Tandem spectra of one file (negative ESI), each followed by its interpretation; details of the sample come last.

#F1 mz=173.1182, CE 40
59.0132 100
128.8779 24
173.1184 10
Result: C9H17O3-; most likely C9H18O3 as [M-H]-. No structure assigned. Retention 602 s.

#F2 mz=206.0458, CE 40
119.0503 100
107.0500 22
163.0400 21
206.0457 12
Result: C10H8NO4-; most likely C10H9NO4 as [M-H]-. No structure assigned. Retention 603 s.

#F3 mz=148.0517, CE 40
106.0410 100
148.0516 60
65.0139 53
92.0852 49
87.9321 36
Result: C7H6N3O-; most likely C7H7N3O as [M-H]-. No structure assigned. Retention 600 s.
Chance of each structure for C7H7N3O [M-H]-: 1-(2-oxopropyl)pyrazole-4-carbonitrile, CC(=O)Cn1cc(C#N)cn1: 7%; 7-methyl-8H-imidazo[1,2-a]pyrimidin-5-one, Cc1cc(=O)n2ccnc2[nH]1: 4%; 3-(1H-pyrrol-2-yl)-1,4-dihydropyrazol-5-one, O=C1CC(c2ccc[nH]2)=NN1: 3%; none of these: 86%

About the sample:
Organism or sample type: Canis lupus familiaris
Acquired on: Thermo Q Exactive Orbitrap
This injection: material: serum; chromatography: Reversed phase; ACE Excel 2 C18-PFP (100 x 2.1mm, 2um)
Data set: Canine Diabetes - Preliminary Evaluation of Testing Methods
